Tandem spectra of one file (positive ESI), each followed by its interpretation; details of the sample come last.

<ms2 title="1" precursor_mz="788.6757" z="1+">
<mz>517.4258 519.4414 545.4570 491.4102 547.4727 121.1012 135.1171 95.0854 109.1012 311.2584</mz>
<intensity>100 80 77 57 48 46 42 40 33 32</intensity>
<annotation>"C33H57O4+" "C33H59O4+" "C35H61O4+" "C31H55O4+" "C35H63O4+" "C9H13+" "C10H15+" "C7H11+" "C8H13+" "C19H35O3+"</annotation>
</ms2>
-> [M+NH4]+ of TG 46:4, C49H86O6 (rule-based lipid annotation). tR 25.8 min.

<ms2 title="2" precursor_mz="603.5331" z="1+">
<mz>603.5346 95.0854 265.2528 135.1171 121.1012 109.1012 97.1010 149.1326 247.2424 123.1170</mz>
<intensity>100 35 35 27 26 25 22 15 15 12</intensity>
<annotation>"C39H71O4+ precursor" "C7H11+" "C18H33O+" "C10H15+" "C9H13+" "C8H13+" "C7H13+" "C11H17+" "C18H31+" "C9H15+"</annotation>
</ms2>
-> Ion C39H71O4+, likely [M+H-H2O]+ of C39H72O5; structure open. Likely class: Glycerolipids. tR 25.9 min.

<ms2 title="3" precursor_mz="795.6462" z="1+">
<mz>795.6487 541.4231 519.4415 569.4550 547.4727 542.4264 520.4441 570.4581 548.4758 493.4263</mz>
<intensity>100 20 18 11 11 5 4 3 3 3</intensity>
<annotation>"C49H88NaO6+ precursor" "" "C33H59O4+" "" "C35H63O4+" "" "" "" "" "C31H57O4+"</annotation>
</ms2>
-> Ion C49H88NaO6+, likely [M+Na]+ of C49H88O6; structure open. Likely class: Glycerolipids. tR 26.2 min.

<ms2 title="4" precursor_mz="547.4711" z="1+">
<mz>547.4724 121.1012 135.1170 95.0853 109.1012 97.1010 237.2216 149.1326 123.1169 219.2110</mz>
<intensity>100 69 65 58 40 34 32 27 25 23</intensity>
<annotation>"C35H63O4+ precursor" "C9H13+" "C10H15+" "C7H11+" "C8H13+" "C7H13+" "C16H29O+" "C11H17+" "C9H15+" "C16H27+"</annotation>
</ms2>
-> The ion is C35H63O4+. Likely class: Glycerolipids. tR 26.2 min.

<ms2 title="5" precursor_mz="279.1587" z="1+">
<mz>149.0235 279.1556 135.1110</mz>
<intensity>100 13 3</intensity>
<annotation>"C8H5O3+ loss of C8H18O" "" ""</annotation>
</ms2>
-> Ion C16H23O4+, likely [M+H]+ of C16H22O4; structure open. Likely class: Benzene and substituted derivatives. tR 25.8 min.
Structure candidates for C16H22O4 [M+H]+, most likely first: Dibutyl phthalate, CCCCOC(=O)c1ccccc1C(=O)OCCCC: 46% | Diisobutyl phthalate, CC(C)COC(=O)c1ccccc1C(=O)OCC(C)C: 6% | Octyl hydrogen phthalate, CCCCCCCCOC(=O)c1ccccc1C(=O)O: 5% | not listed: 43%

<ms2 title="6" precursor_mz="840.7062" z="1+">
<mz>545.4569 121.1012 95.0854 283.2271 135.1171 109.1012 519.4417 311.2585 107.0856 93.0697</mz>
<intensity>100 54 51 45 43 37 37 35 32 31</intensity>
<annotation>"C35H61O4+" "C9H13+" "C7H11+" "C17H31O3+" "C10H15+" "C8H13+" "C33H59O4+" "C19H35O3+" "C8H11+" "C7H9+"</annotation>
</ms2>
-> [M+NH4]+ of TG 50:6, C53H90O6 (rule-based lipid annotation). Sum composition; the individual chains are not resolved. tR 26.0 min.

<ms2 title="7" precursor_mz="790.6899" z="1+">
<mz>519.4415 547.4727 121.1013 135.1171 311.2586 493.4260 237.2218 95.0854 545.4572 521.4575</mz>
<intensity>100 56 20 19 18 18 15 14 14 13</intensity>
<annotation>"C33H59O4+" "C35H63O4+" "C9H13+" "C10H15+" "C19H35O3+" "C31H57O4+" "C16H29O+" "C7H11+" "C35H61O4+" "C33H61O4+"</annotation>
</ms2>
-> [M+NH4]+ of TG 46:3, C49H88O6 (rule-based lipid annotation). Sum composition; the individual chains are not resolved. tR 26.2 min.

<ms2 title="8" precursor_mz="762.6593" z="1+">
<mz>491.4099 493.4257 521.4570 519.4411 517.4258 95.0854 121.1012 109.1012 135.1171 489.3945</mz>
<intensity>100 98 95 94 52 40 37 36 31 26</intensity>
<annotation>"C31H55O4+" "C31H57O4+" "C33H61O4+" "C33H59O4+" "C33H57O4+" "C7H11+" "C9H13+" "C8H13+" "C10H15+" "C31H53O4+"</annotation>
</ms2>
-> Level 3: TG 44:3 | C47H84O6 | [M+NH4]+. Only the total of carbons and double bonds is known. tR 25.9 min.

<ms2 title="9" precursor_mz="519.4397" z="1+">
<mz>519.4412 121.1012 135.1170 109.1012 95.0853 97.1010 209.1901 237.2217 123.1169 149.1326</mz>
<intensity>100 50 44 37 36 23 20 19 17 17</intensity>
<annotation>"C33H59O4+ precursor" "C9H13+" "C10H15+" "C8H13+" "C7H11+" "C7H13+" "C14H25O+" "C16H29O+" "C9H15+" "C11H17+"</annotation>
</ms2>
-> The ion is C33H59O4+. tR 26.1 min.

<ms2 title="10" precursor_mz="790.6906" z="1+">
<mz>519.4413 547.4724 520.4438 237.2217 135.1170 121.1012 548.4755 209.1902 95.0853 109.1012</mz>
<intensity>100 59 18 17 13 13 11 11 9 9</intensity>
<annotation>"C33H59O4+" "C35H63O4+" "" "C16H29O+" "C10H15+" "C9H13+" "" "C14H25O+" "C7H11+" "C8H13+"</annotation>
</ms2>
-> Lipid: TG 46:3 (C49H88O6, [M+NH4]+). tR 26.1 min.

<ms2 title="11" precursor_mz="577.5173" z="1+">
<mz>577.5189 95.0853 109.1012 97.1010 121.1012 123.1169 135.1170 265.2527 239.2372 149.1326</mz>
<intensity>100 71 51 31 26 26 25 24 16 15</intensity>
<annotation>"C37H69O4+ precursor" "C7H11+" "C8H13+" "C7H13+" "C9H13+" "C9H15+" "C10H15+" "C18H33O+" "C16H31O+" "C11H17+"</annotation>
</ms2>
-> The ion is C37H69O4+. Likely class: Glycerolipids. tR 25.8 min.

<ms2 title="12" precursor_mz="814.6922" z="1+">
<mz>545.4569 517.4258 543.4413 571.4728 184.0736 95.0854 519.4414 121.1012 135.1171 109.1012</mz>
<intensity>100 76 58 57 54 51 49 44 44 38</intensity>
<annotation>"C35H61O4+" "C33H57O4+" "C35H59O4+" "C37H63O4+" "" "C7H11+" "C33H59O4+" "C9H13+" "C10H15+" "C8H13+"</annotation>
</ms2>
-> Lipid: TG 48:5 (C51H88O6, [M+NH4]+). tR 25.8 min.

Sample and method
Source: Homo sapiens
Instrument: LTQ Orbitrap Velos
Preparation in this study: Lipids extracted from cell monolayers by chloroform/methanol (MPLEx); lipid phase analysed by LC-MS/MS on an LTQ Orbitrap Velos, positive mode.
Treatment: mock infection (no virus)
Method: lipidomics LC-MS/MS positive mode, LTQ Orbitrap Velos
Time: 72 h
Material: hepatocarcinoma cell line cells
Extract: chloroform/methanol lipid phase (MPLEx)
Project: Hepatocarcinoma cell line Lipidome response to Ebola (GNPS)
